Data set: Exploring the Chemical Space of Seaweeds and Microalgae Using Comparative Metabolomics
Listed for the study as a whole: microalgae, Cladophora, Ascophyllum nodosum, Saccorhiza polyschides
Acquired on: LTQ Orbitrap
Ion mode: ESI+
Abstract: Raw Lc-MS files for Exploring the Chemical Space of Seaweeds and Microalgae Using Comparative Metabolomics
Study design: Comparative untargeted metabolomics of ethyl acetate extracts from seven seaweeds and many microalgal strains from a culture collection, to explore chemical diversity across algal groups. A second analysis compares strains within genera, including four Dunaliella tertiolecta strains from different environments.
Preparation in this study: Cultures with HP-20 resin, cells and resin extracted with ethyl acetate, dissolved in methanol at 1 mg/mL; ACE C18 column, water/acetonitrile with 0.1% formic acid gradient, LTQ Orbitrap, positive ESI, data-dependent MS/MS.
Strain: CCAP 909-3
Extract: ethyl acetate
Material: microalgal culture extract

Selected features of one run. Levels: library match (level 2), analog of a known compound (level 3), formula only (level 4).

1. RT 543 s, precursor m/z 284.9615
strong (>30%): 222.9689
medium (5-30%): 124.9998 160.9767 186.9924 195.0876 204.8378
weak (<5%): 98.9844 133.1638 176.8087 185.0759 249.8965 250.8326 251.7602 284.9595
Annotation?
Putatively Tris(2-chloroethyl) phosphate (C6H12Cl3O4P, [M+H]+): O=P(OCCCl)(OCCCl)OCCCl A positional isomer or stereoisomer could give the same spectrum.

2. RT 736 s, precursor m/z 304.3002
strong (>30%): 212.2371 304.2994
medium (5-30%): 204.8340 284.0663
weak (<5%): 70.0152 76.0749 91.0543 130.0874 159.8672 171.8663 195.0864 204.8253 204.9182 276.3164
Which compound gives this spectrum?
The ion is C21H38N+. Likely class: Benzene and substituted derivatives.
Peaks: 91.0543 C7H7+ | 212.2371 C14H30N+ (C7H8 lost) | 304.2994 precursor

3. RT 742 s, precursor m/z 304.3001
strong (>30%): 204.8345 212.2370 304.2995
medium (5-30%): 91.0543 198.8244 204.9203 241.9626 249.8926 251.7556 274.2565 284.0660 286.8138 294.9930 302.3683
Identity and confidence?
The ion is C21H38N+. Likely class: Benzene and substituted derivatives.
Peaks: 91.0543 C7H7+ | 212.2370 C14H30N+ (C7H8 lost) | 304.2995 precursor

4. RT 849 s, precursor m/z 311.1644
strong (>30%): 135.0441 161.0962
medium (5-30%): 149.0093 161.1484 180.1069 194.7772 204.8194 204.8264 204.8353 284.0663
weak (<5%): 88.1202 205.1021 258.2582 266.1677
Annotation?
Avobenzone, COc1ccc(C(=O)CC(=O)c2ccc(C(C)(C)C)cc2)cc1; C20H22O3, [M+H]+. No standard was run.
Chance of each structure for C20H22O3 [M+H]+: Avobenzone, COc1ccc(C(=O)CC(=O)c2ccc(C(C)(C)C)cc2)cc1, p=91% | not listed, p=9%
Peaks: 135.0441 C8H7O2+ methylenedioxybenzyl or methoxybenzoyl | 161.0962 C11H13O+ (piece *C(=O)c1ccc(C(C)(C)C)cc1) | 205.1021 C16H13+

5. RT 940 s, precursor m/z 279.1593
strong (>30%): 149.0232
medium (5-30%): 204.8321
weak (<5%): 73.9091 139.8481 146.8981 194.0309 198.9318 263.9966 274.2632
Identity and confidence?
Ion C16H23O4+, likely [M+H]+ of C16H22O4; structure open. Likely class: Benzene and substituted derivatives.
Chance of each structure for C16H22O4 [M+H]+: Diisobutyl phthalate, CC(C)COC(=O)c1ccccc1C(=O)OCC(C)C, p=20% | Dibutyl phthalate, CCCCOC(=O)c1ccccc1C(=O)OCCCC, p=5% | Octyl hydrogen phthalate, CCCCCCCCOC(=O)c1ccccc1C(=O)O, p=5% | not listed, p=70%
Peaks: 149.0232 C8H5O3+

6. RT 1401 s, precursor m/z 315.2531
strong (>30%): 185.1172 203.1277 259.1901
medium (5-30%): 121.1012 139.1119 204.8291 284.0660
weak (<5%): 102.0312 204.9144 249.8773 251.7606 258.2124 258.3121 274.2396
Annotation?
[M+H]+ of C18H34O4. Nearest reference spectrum Dibutyl sebacate, CCCCOC(=O)CCCCCCCCC(=O)OCCCC; the fit is partial, so an isomer is as likely. (Fatty Acyls).
Peaks: 121.1012 C9H13+ | 139.1119 C9H15O+ | 185.1172 C10H17O3+ | 203.1277 C10H19O4+ | 259.1901 C14H27O4+ (C4H8 lost)

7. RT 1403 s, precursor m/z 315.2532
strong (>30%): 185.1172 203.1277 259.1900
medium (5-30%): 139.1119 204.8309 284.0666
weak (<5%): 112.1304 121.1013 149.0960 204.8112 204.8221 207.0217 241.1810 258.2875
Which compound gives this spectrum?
Formula C18H34O4, ion [M+H]+. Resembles Dibutyl sebacate (C(C)CCOC(=O)CCCCCCCCC(=O)OCCCC) but not peak for peak; possibly an isomer. Compound class: Fatty Acyls.
Peaks: 121.1013 C9H13+ | 139.1119 C9H15O+ | 149.0960 C10H13O+ | 185.1172 C10H17O3+ | 203.1277 C10H19O4+ | 259.1900 C14H27O4+ (C4H8 lost)

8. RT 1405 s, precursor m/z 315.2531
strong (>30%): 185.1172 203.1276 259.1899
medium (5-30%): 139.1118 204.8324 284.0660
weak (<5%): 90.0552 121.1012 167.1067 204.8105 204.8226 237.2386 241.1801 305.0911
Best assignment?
Neutral formula C18H34O4 ([M+H]+); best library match Dibutyl sebacate, SMILES CCCCOC(=O)CCCCCCCCC(=O)OCCCC. A positional isomer or stereoisomer could give the same spectrum. Belongs to Fatty Acyls.
Peaks: 121.1012 C9H13+ | 139.1118 C9H15O+ | 167.1067 C10H15O2+ | 185.1172 C10H17O3+ | 203.1276 C10H19O4+ | 241.1801 C14H25O3+ (piece *C(=O)CCCCCCCCC(=O)OCCCC) | 259.1899 C14H27O4+ (piece *OC(=O)CCCCCCCCC(=O)OCCCC)

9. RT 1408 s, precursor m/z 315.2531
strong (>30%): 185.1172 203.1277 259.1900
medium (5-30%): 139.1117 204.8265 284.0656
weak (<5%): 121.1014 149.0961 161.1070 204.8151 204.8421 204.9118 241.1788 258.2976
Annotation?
Tentative: Dibutyl sebacate (C18H34O4, [M+H]+), CCCCOC(=O)CCCCCCCCC(=O)OCCCC, or a close isomer.
Peaks: 121.1014 C9H13+ | 139.1117 C9H15O+ | 149.0961 C10H13O+ | 185.1172 C10H17O3+ | 203.1277 C10H19O4+ | 241.1788 C14H25O3+ (C4H10O lost) | 259.1900 C14H27O4+ (C4H8 lost)

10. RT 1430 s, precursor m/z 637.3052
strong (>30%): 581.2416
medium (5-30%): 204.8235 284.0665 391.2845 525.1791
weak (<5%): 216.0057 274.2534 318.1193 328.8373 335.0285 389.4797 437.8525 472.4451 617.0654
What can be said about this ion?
No confident match or formula.

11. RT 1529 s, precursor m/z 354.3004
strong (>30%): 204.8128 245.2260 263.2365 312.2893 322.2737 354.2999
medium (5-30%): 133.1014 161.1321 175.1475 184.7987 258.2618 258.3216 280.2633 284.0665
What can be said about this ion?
Ion C21H40NO3+, likely [M+H]+ of C21H39NO3; structure open. Likely class: Fatty Acyls.
Peaks: 133.1014 C10H13+ | 161.1321 C12H17+ | 175.1475 C13H19+ | 245.2260 C18H29+ | 263.2365 C18H31O+ (C3H9NO2 lost) | 280.2633 C18H34NO+ (C3H6O2 lost) | 312.2893 C19H38NO2+ (C2H2O lost) | 322.2737 C20H36NO2+ (CH4O lost) | 354.2999 precursor

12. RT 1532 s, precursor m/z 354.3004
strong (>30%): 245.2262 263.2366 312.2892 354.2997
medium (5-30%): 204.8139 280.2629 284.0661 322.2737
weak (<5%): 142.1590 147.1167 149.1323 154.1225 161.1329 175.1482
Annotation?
Ion C21H40NO3+, likely [M+H]+ of C21H39NO3; structure open.
Peaks: 142.1590 C9H20N+ | 147.1167 C11H15+ | 149.1323 C11H17+ | 154.1225 C9H16NO+ | 161.1329 C12H17+ | 175.1482 C13H19+ | 245.2262 C18H29+ | 263.2366 C18H31O+ (C3H9NO2 lost) | 280.2629 C18H34NO+ (C3H6O2 lost) | 312.2892 C19H38NO2+ (C2H2O lost) | 322.2737 C20H36NO2+ (CH4O lost) | 354.2997 precursor
